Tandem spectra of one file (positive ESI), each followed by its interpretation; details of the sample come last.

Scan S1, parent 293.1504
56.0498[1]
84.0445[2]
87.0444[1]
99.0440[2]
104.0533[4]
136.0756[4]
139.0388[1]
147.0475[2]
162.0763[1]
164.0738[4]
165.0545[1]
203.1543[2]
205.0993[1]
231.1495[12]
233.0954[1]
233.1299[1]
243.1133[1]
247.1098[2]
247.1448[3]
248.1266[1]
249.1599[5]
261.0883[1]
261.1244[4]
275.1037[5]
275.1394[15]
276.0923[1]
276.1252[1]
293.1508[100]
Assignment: Ion C15H21N2O4+, likely [M+H]+ of C15H20N2O4; structure open. Retention 2.6 min.
Fragment ions: 56.0498 C3H6N+; 84.0445 C4H6NO+; 87.0444 C4H7O2+; 99.0440 C5H7O2+; 136.0756 C8H10NO+; 139.0388 C7H7O3+; 162.0763 C6H12NO4+; 165.0545 C9H9O3+; 203.1543 C13H19N2+ (C2H2O4 lost); 231.1495 C14H19N2O+ (CH2O3 lost); 243.1133 C14H15N2O2+ (CH6O2 lost); 247.1448 C14H19N2O2+ (CH2O2 lost); 249.1599 C14H21N2O2+ (CO2 lost); 261.1244 C14H17N2O3+ (CH4O lost); 275.1394 C15H19N2O3+ (H2O lost); 293.1508 C15H21N2O4+ precursor

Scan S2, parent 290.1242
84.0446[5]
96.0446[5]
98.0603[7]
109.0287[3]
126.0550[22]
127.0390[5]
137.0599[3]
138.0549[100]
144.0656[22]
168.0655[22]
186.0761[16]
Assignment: Ion formula C12H20NO7+; adduct and structure open. Retention 2.6 min.
Fragment ions: 84.0446 C4H6NO+; 96.0446 C5H6NO+; 98.0603 C5H8NO+; 126.0550 C6H8NO2+; 127.0390 C6H7O3+; 138.0549 C7H8NO2+; 144.0656 C6H10NO3+; 168.0655 C8H10NO3+; 186.0761 C8H12NO4+

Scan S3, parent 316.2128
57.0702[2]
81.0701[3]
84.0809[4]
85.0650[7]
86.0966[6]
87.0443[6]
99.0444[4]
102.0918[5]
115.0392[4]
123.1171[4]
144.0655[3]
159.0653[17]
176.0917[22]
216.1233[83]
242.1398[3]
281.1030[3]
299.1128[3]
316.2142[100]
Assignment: Unassigned. Retention 2.6 min.

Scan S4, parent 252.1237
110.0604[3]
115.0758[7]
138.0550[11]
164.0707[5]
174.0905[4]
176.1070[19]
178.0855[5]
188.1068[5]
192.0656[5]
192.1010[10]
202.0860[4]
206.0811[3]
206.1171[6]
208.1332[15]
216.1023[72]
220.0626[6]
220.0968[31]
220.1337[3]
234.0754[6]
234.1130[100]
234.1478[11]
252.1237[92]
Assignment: Ion C13H18NO4+, likely [M+H]+ of C13H17NO4; structure open. Retention 2.6 min.
Fragment ions: 115.0758 C6H11O2+; 138.0550 C7H8NO2+; 164.0707 C9H10NO2+ (C4H8O2 lost); 176.1070 C11H14NO+ (C2H4O3 lost); 188.1068 C12H14NO+ (CH2O2 + H2O lost); 192.0656 C10H10NO3+ (C3H8O lost); 206.1171 C12H16NO2+ (CH2O2 lost); 208.1332 C12H18NO2+ (CO2 lost); 216.1023 C13H14NO2+ (2 H2O lost); 220.0968 C12H14NO3+ (CH4O lost); 234.1130 C13H16NO3+ (H2O lost); 252.1237 C13H18NO4+ precursor

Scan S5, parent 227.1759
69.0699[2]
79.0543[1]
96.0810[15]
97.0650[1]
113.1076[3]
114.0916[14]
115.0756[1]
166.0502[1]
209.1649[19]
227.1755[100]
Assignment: Ion formula C12H23N2O2+; adduct and structure open. Retention 2.5 min.
Fragment ions: 69.0699 C5H9+; 79.0543 C6H7+; 96.0810 C6H10N+; 97.0650 C6H9O+; 113.1076 C6H13N2+; 114.0916 C6H12NO+; 115.0756 C6H11O2+; 209.1649 C12H21N2O+ (H2O lost); 227.1755 C12H23N2O2+ precursor

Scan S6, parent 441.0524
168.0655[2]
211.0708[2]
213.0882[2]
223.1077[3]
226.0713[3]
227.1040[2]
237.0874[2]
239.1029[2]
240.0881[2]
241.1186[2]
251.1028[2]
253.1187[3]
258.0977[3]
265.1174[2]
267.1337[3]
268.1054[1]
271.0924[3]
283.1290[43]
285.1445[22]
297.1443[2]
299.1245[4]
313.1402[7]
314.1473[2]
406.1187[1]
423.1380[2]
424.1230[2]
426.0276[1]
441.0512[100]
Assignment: No confident match or formula. Retention 2.5 min.

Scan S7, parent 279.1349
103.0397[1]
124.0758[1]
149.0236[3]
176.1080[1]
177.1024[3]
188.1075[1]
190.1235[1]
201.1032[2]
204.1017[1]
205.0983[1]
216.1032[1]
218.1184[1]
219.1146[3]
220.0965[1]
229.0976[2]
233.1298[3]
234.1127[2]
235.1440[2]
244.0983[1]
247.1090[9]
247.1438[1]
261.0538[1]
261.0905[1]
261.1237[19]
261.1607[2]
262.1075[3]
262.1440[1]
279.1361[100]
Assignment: No confident match or formula. Retention 2.8 min.

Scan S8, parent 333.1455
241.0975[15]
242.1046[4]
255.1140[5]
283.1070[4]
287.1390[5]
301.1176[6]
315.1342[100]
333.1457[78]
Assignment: Ion formula C17H21N2O5+; adduct and structure open. Retention 2.8 min.
Fragment ions: 241.0975 C14H13N2O2+ (C3H8O3 lost); 255.1140 C15H15N2O2+ (C2H6O3 lost); 283.1070 C16H15N2O3+ (CH6O2 lost); 287.1390 C16H19N2O3+ (CH2O2 lost); 301.1176 C16H17N2O4+ (CH4O lost); 315.1342 C17H19N2O4+ (H2O lost); 333.1457 C17H21N2O5+ precursor

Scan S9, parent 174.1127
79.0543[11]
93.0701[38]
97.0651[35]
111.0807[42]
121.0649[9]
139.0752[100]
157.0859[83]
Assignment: Ion C8H16NO3+, likely [M+NH4]+ of C8H12O3; structure open. Retention 2.7 min.
Fragment ions: 79.0543 C6H7+ (C2H9NO3 lost); 93.0701 C7H9+ (CH7NO3 lost); 97.0651 C6H9O+ (C2H7NO2 lost); 111.0807 C7H11O+ (CH5NO2 lost); 121.0649 C8H9O+ (2 H2O + NH3 lost); 139.0752 C8H11O2+ (H2O + NH3 lost); 157.0859 C8H13O3+ (NH3 lost)

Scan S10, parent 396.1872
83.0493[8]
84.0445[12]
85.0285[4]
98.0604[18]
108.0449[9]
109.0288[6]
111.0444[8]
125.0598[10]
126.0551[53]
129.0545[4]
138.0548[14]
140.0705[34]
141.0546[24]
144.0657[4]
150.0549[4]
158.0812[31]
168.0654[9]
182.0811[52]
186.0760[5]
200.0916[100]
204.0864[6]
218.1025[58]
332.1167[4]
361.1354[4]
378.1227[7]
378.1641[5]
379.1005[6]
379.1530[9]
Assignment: Ion C16H30NO10+, likely [M+H]+ of C16H29NO10; structure open. Retention 2.5 min.
Fragment ions: 83.0493 C5H7O+; 84.0445 C4H6NO+; 98.0604 C5H8NO+; 108.0449 C6H6NO+; 109.0288 C6H5O2+; 111.0444 C6H7O2+; 125.0598 C7H9O2+; 126.0551 C6H8NO2+; 129.0545 C6H9O3+; 138.0548 C7H8NO2+; 140.0705 C7H10NO2+; 141.0546 C7H9O3+; 158.0812 C7H12NO3+; 168.0654 C8H10NO3+; 182.0811 C9H12NO3+; 186.0760 C8H12NO4+; 200.0916 C9H14NO4+; 204.0864 C8H14NO5+; 218.1025 C9H16NO5+

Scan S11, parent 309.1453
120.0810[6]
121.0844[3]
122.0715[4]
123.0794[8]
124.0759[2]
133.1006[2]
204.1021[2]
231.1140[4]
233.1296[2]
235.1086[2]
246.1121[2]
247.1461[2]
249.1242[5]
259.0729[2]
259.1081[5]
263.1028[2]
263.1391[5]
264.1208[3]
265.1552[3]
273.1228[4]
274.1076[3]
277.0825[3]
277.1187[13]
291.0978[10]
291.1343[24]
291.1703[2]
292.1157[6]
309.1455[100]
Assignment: Ion formula C15H21N2O5+; adduct and structure open. Retention 2.7 min.
Fragment ions: 120.0810 C8H10N+; 124.0759 C7H10NO+; 133.1006 C10H13+; 204.1021 C12H14NO2+; 231.1140 C13H15N2O2+ (C2H6O3 lost); 233.1296 C13H17N2O2+ (C2H4O3 lost); 235.1086 C12H15N2O3+ (C3H6O2 lost); 246.1121 C14H16NO3+ (CH5NO2 lost); 249.1242 C13H17N2O3+ (C2H4O2 lost); 259.1081 C14H15N2O3+ (CH6O2 lost); 263.1028 C13H15N2O4+ (C2H6O lost); 263.1391 C14H19N2O3+ (CH2O2 lost); 265.1552 C14H21N2O3+ (CO2 lost); 273.1228 C15H17N2O3+ (2 H2O lost); 274.1076 C15H16NO4+ (H2O + NH3 lost); 277.1187 C14H17N2O4+ (CH4O lost); 291.1343 C15H19N2O4+ (H2O lost); 309.1455 C15H21N2O5+ precursor

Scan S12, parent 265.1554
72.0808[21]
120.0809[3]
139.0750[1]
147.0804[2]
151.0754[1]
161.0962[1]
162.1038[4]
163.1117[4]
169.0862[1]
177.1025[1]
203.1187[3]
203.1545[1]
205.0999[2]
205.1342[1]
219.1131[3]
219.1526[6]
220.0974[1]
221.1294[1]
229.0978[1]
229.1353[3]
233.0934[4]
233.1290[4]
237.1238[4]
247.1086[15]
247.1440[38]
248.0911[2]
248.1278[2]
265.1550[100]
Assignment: Ion formula C14H21N2O3+; adduct and structure open. Retention 2.7 min.
Candidates for C14H20N2O3 [M+H]+, with the chance of each: CC(C)C(NC(=O)CNCc1ccccc1)C(=O)O 0.05; Phenylalanylvaline, CC(C)C(NC(=O)C(N)Cc1ccccc1)C(=O)O 0.04; Valylphenylalanine, CC(C)C(N)C(=O)NC(Cc1ccccc1)C(=O)O 0.04; not listed 0.87
Fragment ions: 72.0808 C4H10N+; 120.0809 C8H10N+; 147.0804 C10H11O+; 162.1038 C11H14O+•; 163.1117 C11H15O+; 203.1187 C12H15N2O+ (C2H6O2 lost); 219.1131 C12H15N2O2+ (C2H6O lost); 233.1290 C13H17N2O2+ (CH4O lost); 237.1238 C12H17N2O3+ (C2H4 lost); 247.1440 C14H19N2O2+ (H2O lost); 248.1278 C14H18NO3+ (NH3 lost); 265.1550 C14H21N2O3+ precursor

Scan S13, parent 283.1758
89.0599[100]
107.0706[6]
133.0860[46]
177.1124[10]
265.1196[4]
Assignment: [M+H]+, C12H26O7, OCCOCCOCCOCCOCCOCCO, Hexaethylene glycol [level 2]. Retention 2.8 min.
Fragment ions: 89.0599 C4H9O2+; 133.0860 C6H13O3+; 177.1124 C8H17O4+

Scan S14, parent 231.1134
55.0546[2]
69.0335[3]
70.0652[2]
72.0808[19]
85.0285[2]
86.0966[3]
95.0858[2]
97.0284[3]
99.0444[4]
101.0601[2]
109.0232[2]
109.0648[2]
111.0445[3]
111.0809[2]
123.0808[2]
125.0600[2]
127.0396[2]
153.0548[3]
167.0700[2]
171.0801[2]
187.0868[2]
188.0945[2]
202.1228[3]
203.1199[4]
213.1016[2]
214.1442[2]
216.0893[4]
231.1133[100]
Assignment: Ion formula C13H15N2O2+; adduct and structure open. Retention 2.6 min.
Fragment ions: 55.0546 C4H7+; 69.0335 C4H5O+; 70.0652 C4H8N+; 72.0808 C4H10N+; 85.0285 C4H5O2+; 95.0858 C7H11+; 97.0284 C5H5O2+; 99.0444 C5H7O2+; 101.0601 C5H9O2+; 109.0648 C7H9O+; 111.0445 C6H7O2+; 111.0809 C7H11O+; 125.0600 C7H9O2+; 171.0801 C12H11O+ (CH4N2O lost); 187.0868 C11H11N2O+ (C2H4O lost); 188.0945 C11H12N2O+•; 213.1016 C13H13N2O+ (H2O lost); 216.0893 C12H12N2O2+•; 231.1133 C13H15N2O2+ precursor

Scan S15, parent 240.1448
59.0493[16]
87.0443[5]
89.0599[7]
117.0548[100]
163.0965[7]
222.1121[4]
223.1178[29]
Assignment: Ion formula C9H22NO6+; adduct and structure open. Likely class: Carboxylic acids and derivatives. Retention 2.7 min.
Fragment ions: 59.0493 C3H7O+; 87.0443 C4H7O2+; 89.0599 C4H9O2+; 117.0548 C5H9O3+; 163.0965 C7H15O4+ (C2H7NO2 lost); 223.1178 C9H19O6+ (NH3 lost)

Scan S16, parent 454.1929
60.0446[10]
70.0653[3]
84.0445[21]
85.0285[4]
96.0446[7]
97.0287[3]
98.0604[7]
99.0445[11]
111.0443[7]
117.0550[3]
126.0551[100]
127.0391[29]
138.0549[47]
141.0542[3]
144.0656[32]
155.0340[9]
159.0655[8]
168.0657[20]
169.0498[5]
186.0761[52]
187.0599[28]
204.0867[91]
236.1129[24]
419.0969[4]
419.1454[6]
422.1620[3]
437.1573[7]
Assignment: Ion formula C18H32NO12+; adduct and structure open. Retention 2.7 min.
Fragment ions: 60.0446 C2H6NO+; 84.0445 C4H6NO+; 96.0446 C5H6NO+; 98.0604 C5H8NO+; 99.0445 C5H7O2+; 111.0443 C6H7O2+; 126.0551 C6H8NO2+; 127.0391 C6H7O3+; 138.0549 C7H8NO2+; 144.0656 C6H10NO3+; 155.0340 C7H7O4+; 159.0655 C7H11O4+; 168.0657 C8H10NO3+; 169.0498 C8H9O4+; 186.0761 C8H12NO4+; 187.0599 C8H11O5+; 204.0867 C8H14NO5+; 236.1129 C9H18NO6+

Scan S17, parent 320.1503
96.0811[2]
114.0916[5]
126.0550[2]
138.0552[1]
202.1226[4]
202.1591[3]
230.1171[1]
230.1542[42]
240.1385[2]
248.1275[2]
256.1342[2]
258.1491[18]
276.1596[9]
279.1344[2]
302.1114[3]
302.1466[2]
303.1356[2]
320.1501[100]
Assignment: Ion C17H22NO5+, likely [M+H]+ of C17H21NO5; structure open. Retention 2.7 min.
Fragment ions: 114.0916 C6H12NO+; 126.0550 C6H8NO2+; 202.1226 C13H16NO+; 202.1591 C14H20N+; 230.1542 C15H20NO+ (C2H2O4 lost); 240.1385 C16H18NO+ (CH4O4 lost); 258.1491 C16H20NO2+ (CH2O3 lost); 276.1596 C16H22NO3+ (CO2 lost); 320.1501 C17H22NO5+ precursor

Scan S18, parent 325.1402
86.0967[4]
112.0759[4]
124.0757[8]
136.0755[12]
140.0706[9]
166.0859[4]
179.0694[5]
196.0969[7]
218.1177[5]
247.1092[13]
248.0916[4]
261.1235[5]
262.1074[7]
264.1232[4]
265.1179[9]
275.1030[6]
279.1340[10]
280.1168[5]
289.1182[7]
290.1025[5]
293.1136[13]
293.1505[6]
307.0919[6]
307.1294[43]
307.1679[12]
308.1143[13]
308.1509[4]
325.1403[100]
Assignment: Ion formula C15H21N2O6+; adduct and structure open. Retention 2.6 min.
Fragment ions: 86.0967 C5H12N+; 112.0759 C6H10NO+; 124.0757 C7H10NO+; 136.0755 C8H10NO+; 140.0706 C7H10NO2+; 166.0859 C9H12NO2+; 196.0969 C10H14NO3+; 218.1177 C13H16NO2+; 248.0916 C13H14NO4+ (C2H7NO2 lost); 261.1235 C14H17N2O3+ (CH2O2 + H2O lost); 262.1074 C14H16NO4+ (CH5NO2 lost); 264.1232 C14H18NO4+ (CH3NO2 lost); 265.1179 C13H17N2O4+ (C2H4O2 lost); 275.1030 C14H15N2O4+ (CH6O2 lost); 279.1340 C14H19N2O4+ (CH2O2 lost); 289.1182 C15H17N2O4+ (2 H2O lost); 290.1025 C15H16NO5+ (H2O + NH3 lost); 293.1136 C14H17N2O5+ (CH4O lost); 307.1294 C15H19N2O5+ (H2O lost); 308.1143 C15H18NO6+ (NH3 lost); 325.1403 C15H21N2O6+ precursor

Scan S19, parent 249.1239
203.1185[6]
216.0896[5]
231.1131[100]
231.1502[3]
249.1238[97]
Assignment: Ion formula C13H17N2O3+; adduct and structure open. Retention 2.6 min.
Fragment ions: 203.1185 C12H15N2O+ (CH2O2 lost); 231.1131 C13H15N2O2+ (H2O lost); 249.1238 C13H17N2O3+ precursor

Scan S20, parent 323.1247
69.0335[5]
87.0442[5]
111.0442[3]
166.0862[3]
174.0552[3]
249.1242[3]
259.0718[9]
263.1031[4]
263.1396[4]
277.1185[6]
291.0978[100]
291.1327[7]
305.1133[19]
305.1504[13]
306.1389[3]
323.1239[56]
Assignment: Ion formula C15H19N2O6+; adduct and structure open. Retention 2.7 min.
Fragment ions: 69.0335 C4H5O+; 87.0442 C4H7O2+; 259.0718 C13H11N2O4+ (C2H8O2 lost); 277.1185 C14H17N2O4+ (CH2O2 lost); 291.0978 C14H15N2O5+ (CH4O lost); 305.1133 C15H17N2O5+ (H2O lost); 323.1239 C15H19N2O6+ precursor

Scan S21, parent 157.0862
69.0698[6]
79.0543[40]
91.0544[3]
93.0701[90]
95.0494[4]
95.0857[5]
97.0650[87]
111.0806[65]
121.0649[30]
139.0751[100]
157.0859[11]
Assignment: Ion formula C8H13O3+; adduct and structure open. Retention 2.7 min.
Fragment ions: 69.0698 C5H9+ (C3H4O3 lost); 79.0543 C6H7+ (C2H6O3 lost); 93.0701 C7H9+ (CH2O2 + H2O lost); 95.0857 C7H11+ (CH2O3 lost); 97.0650 C6H9O+ (C2H4O2 lost); 111.0806 C7H11O+ (CH2O2 lost); 121.0649 C8H9O+ (2 H2O lost); 139.0751 C8H11O2+ (H2O lost); 157.0859 C8H13O3+ precursor

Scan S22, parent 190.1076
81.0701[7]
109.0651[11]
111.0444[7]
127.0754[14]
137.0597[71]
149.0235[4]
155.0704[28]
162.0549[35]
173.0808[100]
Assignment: Ion C8H16NO4+, likely [M+NH4]+ of C8H12O4; structure open. Retention 2.8 min.
Fragment ions: 81.0701 C6H9+; 109.0651 C7H9O+ (CH7NO3 lost); 111.0444 C6H7O2+ (C2H9NO2 lost); 127.0754 C7H11O2+ (CH5NO2 lost); 137.0597 C8H9O2+ (2 H2O + NH3 lost); 155.0704 C8H11O3+ (H2O + NH3 lost); 173.0808 C8H13O4+ (NH3 lost)

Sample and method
Listed for the study as a whole: environmental samples, Synechococcus
MS platform: Q Exactive
Study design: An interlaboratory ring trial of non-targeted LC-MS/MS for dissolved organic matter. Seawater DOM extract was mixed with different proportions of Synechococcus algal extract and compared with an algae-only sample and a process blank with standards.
Sample: method: positive mode, Q Exactive, MS2 DDA; material: marine DOM extract with 5 ug/mL algae extract added
Dataset: DOM LCMS Interlab Ring Trial - Lab 2
